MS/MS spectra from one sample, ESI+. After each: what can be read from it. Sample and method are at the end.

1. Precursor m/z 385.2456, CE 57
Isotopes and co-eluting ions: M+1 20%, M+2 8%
385.246	999	precursor
102.012	594
160.995	375
84.986	162	C2HN2S+
273.120	117	C11H21N4S2+
118.973	109	C2H3N2S2+
59.991	90	CH2NS+
57.070	38	C4H9+
77.017	36
71.086	25	C5H11+
Ion C19H37N4S2+, likely [M+H]+ of C19H36N4S2; structure open. RT = 0.4 min.
Ranked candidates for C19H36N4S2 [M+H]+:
  4,6-bis(octylsulfanyl)-1,3,5-triazin-2-amine, CCCCCCCCSc1nc(N)nc(SCCCCCCCC)n1 0.27
  6-(dioctylamino)-1H-1,3,5-triazine-2,4-dithione, CCCCCCCCN(CCCCCCCC)c1nc(=S)[nH]c(=S)[nH]1 0.15
  none of these 0.58

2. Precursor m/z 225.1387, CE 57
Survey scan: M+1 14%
225.139	999	precursor
115.055	184	C9H7+
210.115	125	C14H14N2+•
142.065	93	C10H8N+ (loss of C5H9N)
129.070	55	C10H9+ (loss of C5H8N2)
141.070	51	C11H9+ (loss of C4H8N2)
130.078	48	C10H10+•
209.108	47	C14H13N2+ (loss of CH4)
157.089	42	C11H11N+•
128.062	38	C10H8+•
195.092	36	C13H11N2+ (loss of C2H6)
168.081	34	C12H10N+ (loss of C3H7N)
153.057	34	C11H7N+•
140.050	31	C10H6N+ (loss of C5H11N)
167.073	29	C12H9N+•
116.050	26	C8H6N+
91.055	24	C7H7+
131.086	19	C10H11+ (loss of C5H6N2)
198.128	18	C14H16N+ (loss of HCN)
156.081	18	C11H10N+ (loss of C4H7N)
154.065	15	C11H8N+ (loss of C4H9N)
194.084	13
183.105	12
141.058	11
116.062	10
166.065	10	C12H8N+ (loss of C3H9N)
155.060	9
170.097	9	C12H12N+ (loss of C3H5N)
Ion formula C15H17N2+; adduct and structure open. RT = 0.4 min

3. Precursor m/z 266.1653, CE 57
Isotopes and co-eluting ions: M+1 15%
225.139	999	C15H17N2+ (loss of C2H3N)
115.055	114	C9H7+
142.065	55	C10H8N+
210.115	51
Ion formula C17H20N3+; adduct and structure open. RT = 0.4 min

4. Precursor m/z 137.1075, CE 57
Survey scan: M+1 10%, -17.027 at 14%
137.108	999	precursor
122.084	315	C7H10N2+•
121.076	102	C7H9N2+ (loss of CH4)
80.050	33	C5H6N+ (loss of C3H7N)
109.077	17	C6H9N2+ (loss of C2H4)
107.061	16	C6H7N2+ (loss of C2H6)
95.061	15	C5H7N2+ (loss of C3H6)
94.066	15	C6H8N+ (loss of C2H5N)
96.081	15	C6H10N+ (loss of C2H3N)
56.050	13	C3H6N+ (loss of C5H7N)
Ion C8H13N2+, likely [M+H]+ of C8H12N2; structure open. Class: Diazines. RT = 0.4 min.
Ranked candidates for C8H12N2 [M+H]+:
  3-Ethyl-2,5-dimethylpyrazine, CCc1nc(C)cnc1C 0.42
  2-ethyl-3,5-dimethylpyrazine, CCc1ncc(C)nc1C 0.25
  5-Ethyl-2,3-dimethylpyrazine, CCc1cnc(C)c(C)n1 0.14
  2,6-Diethylpyrazine, CCc1cncc(CC)n1 0.06
  none of these 0.13

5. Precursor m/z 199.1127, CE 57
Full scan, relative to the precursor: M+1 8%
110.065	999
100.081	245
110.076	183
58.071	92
Not annotated. RT = 0.4 min

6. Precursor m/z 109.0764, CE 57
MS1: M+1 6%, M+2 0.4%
109.076	999	precursor
82.066	70	C5H8N+ (loss of HCN)
68.050	41	C4H6N+ (loss of C2H3N)
56.050	12	C3H6N+ (loss of C3H3N)
55.055	11	C4H7+ (loss of C2H2N2)
54.034	7	C3H4N+ (loss of C3H5N)
67.042	6
Ion formula C6H9N2+; adduct and structure open. RT = 0.4 min

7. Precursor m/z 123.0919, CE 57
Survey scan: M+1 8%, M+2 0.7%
123.092	999	precursor
82.066	62	C5H8N+ (loss of C2H3N)
108.069	40	C6H8N2+•
55.055	32	C4H7+ (loss of C3H4N2)
80.050	12	C5H6N+ (loss of C2H5N)
54.034	9	C3H4N+ (loss of C4H7N)
107.061	9	C6H7N2+ (loss of CH4)
53.039	7	C4H5+ (loss of C3H6N2)
57.070	7	C4H9+ (loss of C3H2N2)
96.081	6	C6H10N+ (loss of HCN)
95.050	5
56.050	5	C3H6N+ (loss of C4H5N)
81.058	5
Ion formula C7H11N2+; adduct and structure open. Class: Diazines. May be an in-source fragment. RT = 0.4 min

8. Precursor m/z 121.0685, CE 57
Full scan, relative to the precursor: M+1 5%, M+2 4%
57.070	999	C4H9+ (loss of CH4OS)
65.006	918	CH5OS+ (loss of C4H8)
121.067	121
95.049	49
93.070	46
Ion C5H13OS+, likely [M+H]+ of C5H12OS; structure open. RT = 0.4 min.
Ranked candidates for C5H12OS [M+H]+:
  2-methyl-2-methylsulfinylpropane, CS(=O)C(C)(C)C 0.18
  none of these 0.82

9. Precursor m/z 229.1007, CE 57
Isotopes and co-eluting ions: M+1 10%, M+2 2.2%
181.097	999	C9H13N2O2+ (loss of CH4S)
70.066	417	C4H8N+
125.071	328	C6H9N2O+
229.101	166	precursor
153.102	72	C8H13N2O+ (loss of C2H4OS)
84.045	59	C4H6NO+
Ion formula C10H17N2O2S+; adduct and structure open. RT = 0.4 min

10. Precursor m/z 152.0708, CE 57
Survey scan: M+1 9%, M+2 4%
110.060	999	C6H8NO+ (loss of C2H2O)
82.066	698	C5H8N+ (loss of C3H2O2)
152.071	694	precursor
83.050	663	C5H7O+ (loss of C3H3NO)
109.053	335	C6H7NO+•
67.042	130
80.050	120	C5H6N+ (loss of C3H4O2)
81.034	109	C5H5O+ (loss of C3H5NO)
55.055	68	C4H7+ (loss of C4H3NO2)
65.039	67	C5H5+ (loss of C3H5NO2)
134.060	56	C8H8NO+ (loss of H2O)
Ion formula C8H10NO2+; adduct and structure open. Class: Furans. RT = 0.4 min

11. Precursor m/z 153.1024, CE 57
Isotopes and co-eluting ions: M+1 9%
135.092	999	C8H11N2+ (loss of H2O)
153.102	752	precursor
123.092	291	C7H11N2+ (loss of CH2O)
80.050	133	C5H6N+ (loss of C3H7NO)
107.061	77	C6H7N2+ (loss of C2H6O)
125.071	69	C6H9N2O+ (loss of C2H4)
122.084	67
109.077	65	C6H9N2+ (loss of C2H4O)
66.034	48	C4H4N+ (loss of C4H9NO)
Ion formula C8H13N2O+; adduct and structure open. Class: Diazines. RT = 0.4 min

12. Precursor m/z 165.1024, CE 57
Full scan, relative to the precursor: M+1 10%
165.102	999	precursor
123.092	180	C7H11N2+ (loss of C2H2O)
147.092	161	C9H11N2+ (loss of H2O)
81.045	84	C4H5N2+ (loss of C5H8O)
105.045	46	C6H5N2+ (loss of C3H8O)
82.053	44
106.053	29	C6H6N2+•
95.061	24	C5H7N2+ (loss of C4H6O)
124.063	18	C6H8N2O+•
123.056	14	C6H7N2O+ (loss of C3H6)
137.107	14	C8H13N2+ (loss of CO)
96.069	9
135.092	7	C8H11N2+ (loss of CH2O)
Ion C9H13N2O+, likely [M+H]+ of C9H12N2O; structure open. RT = 0.5 min

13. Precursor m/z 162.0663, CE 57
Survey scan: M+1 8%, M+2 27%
162.066	999	precursor
120.056	841	C6H6N3+ (loss of C2H2O)
144.056	79	C8H6N3+ (loss of H2O)
93.045	74	C5H5N2+ (loss of C3H3NO)
Ion C8H8N3O+, likely [M+H]+ of C8H7N3O; structure open. RT = 0.5 min.
Ranked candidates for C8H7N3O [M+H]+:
  4-Acetylimidazo[4,5-c]pyridine, CC(=O)c1nccc2nc[nH]c12 0.13
  1-(7H-pyrrolo[2,3-d]pyrimidin-2-yl)ethanone, CC(=O)c1ncc2cc[nH]c2n1 0.06
  none of these 0.81

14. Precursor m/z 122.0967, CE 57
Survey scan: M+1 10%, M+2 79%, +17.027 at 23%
122.097	999	precursor
79.055	83	C6H7+ (loss of C2H5N)
107.073	36	C7H9N+•
53.039	28	C4H5+ (loss of C4H7N)
106.066	23	C7H8N+ (loss of CH4)
81.070	22	C6H9+ (loss of C2H3N)
95.050	17
94.066	15	C6H8N+ (loss of C2H4)
58.074	14
65.006	9
105.045	8
67.055	8	C5H7+ (loss of C3H5N)
105.070	8	C8H9+ (loss of NH3)
65.039	7	C5H5+ (loss of C3H7N)
120.081	6
57.070	6	C4H9+ (loss of C4H3N)
89.936	5
117.996	5
Ion C8H12N+, likely [M+H]+ of C8H11N; structure open. Class: Pyridines and derivatives. RT = 0.5 min.
Ranked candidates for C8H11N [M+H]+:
  2,4,6-Trimethylpyridine, Cc1cc(C)nc(C)c1 0.51
  2,3,6-trimethylpyridine, Cc1ccc(C)c(C)n1 0.06
  none of these 0.43

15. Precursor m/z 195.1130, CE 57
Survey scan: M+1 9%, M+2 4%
195.113	999	precursor
70.066	642	C4H8N+
98.060	326	C5H8NO+ (loss of C5H7NO)
177.102	143	C10H13N2O+ (loss of H2O)
181.097	93	C9H13N2O2+ (loss of CH2)
149.107	71	C9H13N2+ (loss of CH2O2)
135.092	47	C8H11N2+ (loss of C2H4O2)
121.076	38	C7H9N2+ (loss of C3H6O2)
82.066	34	C5H8N+
122.084	29
123.092	27	C7H11N2+ (loss of C3H4O2)
Ion formula C10H15N2O2+; adduct and structure open. RT = 0.5 min

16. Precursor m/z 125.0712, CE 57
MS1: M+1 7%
125.071	999	precursor
83.061	588	C4H7N2+ (loss of C2H2O)
84.045	347	C4H6NO+ (loss of C2H3N)
82.066	288	C5H8N+ (loss of HNCO)
107.061	168	C6H7N2+ (loss of H2O)
56.050	59	C3H6N+ (loss of C3H3NO)
96.068	59
95.061	58	C5H7N2+ (loss of CH2O)
80.050	41	C5H6N+ (loss of CH3NO)
108.045	37	C6H6NO+ (loss of NH3)
67.042	35
Ion formula C6H9N2O+; adduct and structure open. RT = 0.5 min

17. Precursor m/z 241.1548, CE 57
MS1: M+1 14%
241.155	999	precursor
195.149	798	C11H19N2O+ (loss of CH2O2)
82.066	769	C5H8N+
54.034	236	C3H4N+
55.055	190	C4H7+
167.155	115	C10H19N2+ (loss of C2H2O3)
128.071	112	C6H10NO2+
139.087	84	C7H11N2O+
127.087	80	C6H11N2O+
86.097	67	C5H12N+
69.071	43	C5H9+
100.076	39	C5H10NO+
177.139	38	C11H17N2+ (loss of CH2O2 + H2O)
Ion C12H21N2O3+, likely [M+H]+ of C12H20N2O3; structure open. Class: Carboxylic acids and derivatives. RT = 0.5 min.
Ranked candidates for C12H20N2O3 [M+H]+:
  CCC(C)C(NC(=O)C1=NCCCC1)C(=O)O (in silico) 0.13
  CC(C)CC(NC(=O)C1=NCCCC1)C(=O)O (in silico) 0.05
  CCC(C)C(NC(=O)C(C)=C1CNC1)C(=O)O 0.03
  none of these 0.79

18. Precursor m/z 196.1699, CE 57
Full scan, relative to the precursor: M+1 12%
196.170	999	precursor
67.055	62	C5H7+
55.055	52	C4H7+
81.070	48	C6H9+
95.086	39	C7H11+
84.045	36	C4H6NO+
79.055	24	C6H7+
70.066	24	C4H8N+
69.071	20	C5H9+
91.055	14	C7H7+
93.070	14	C7H9+
84.081	13	C5H10N+
83.086	12	C6H11+
98.060	11	C5H8NO+ (loss of C7H14)
56.050	10	C3H6N+
53.039	8	C4H5+
97.065	7	C6H9O+ (loss of C6H13N)
178.087	7
55.018	6	C3H3O+
150.092	6
149.133	6	C11H17+ (loss of CH5NO)
119.086	6	C9H11+ (loss of C3H11NO)
65.039	6	C5H5+
178.159	6	C12H20N+ (loss of H2O)
71.069	6
161.133	6	C12H17+ (loss of H2O + NH3)
136.076	6
107.086	5	C8H11+ (loss of C4H11NO)
Ion C12H22NO+, likely [M+H]+ of C12H21NO; structure open. RT = 0.5 min.
Ranked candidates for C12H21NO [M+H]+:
  5-[(E)-oct-1-enyl]pyrrolidin-2-one, CCCCCCC=CC1CCC(=O)N1 0.16
  none of these 0.84

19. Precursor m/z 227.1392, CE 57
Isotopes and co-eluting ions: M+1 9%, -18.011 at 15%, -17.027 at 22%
181.134	999	C10H17N2O+ (loss of CH2O2)
227.139	948	precursor
82.066	819	C5H8N+
153.139	274	C9H17N2+ (loss of C2H2O3)
54.034	221	C3H4N+
55.055	178	C4H7+
128.071	115	C6H10NO2+ (loss of C5H9NO)
163.123	87	C10H15N2+ (loss of CH2O2 + H2O)
139.087	80	C7H11N2O+ (loss of C4H8O2)
124.112	75	C8H14N+
72.081	65	C4H10N+
100.076	52	C5H10NO+
125.071	47	C6H9N2O+
209.129	44	C11H17N2O2+ (loss of H2O)
70.066	42	C4H8N+
86.097	40	C5H12N+
Ion C11H19N2O3+, likely [M+H]+ of C11H18N2O3; structure open. Class: Carboxylic acids and derivatives. RT = 0.5 min.
Ranked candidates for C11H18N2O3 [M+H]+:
  CC(C)C(NC(=O)C1=NCCCC1)C(=O)O (in silico) 0.17
  none of these 0.83

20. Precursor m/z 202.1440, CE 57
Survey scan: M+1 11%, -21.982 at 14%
86.097	999	C5H12N+
132.102	445	C6H14NO2+ (loss of C4H6O)
71.050	113	C4H7O+
156.138	104	C9H18NO+ (loss of CH2O2)
174.091	90
Ion C10H20NO3+, likely [M+H]+ of C10H19NO3; structure open. Class: Carboxylic acids and derivatives. RT = 0.5 min

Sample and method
Instrument: Thermo Q Exactive HF hybrid Orbitrap
Run details: run type: medium control; dose: 20 µM; material: bacterial growth medium; medium: Brain Heart Infusion; factor: Anastrozole; sample source: bacterial growth media
Data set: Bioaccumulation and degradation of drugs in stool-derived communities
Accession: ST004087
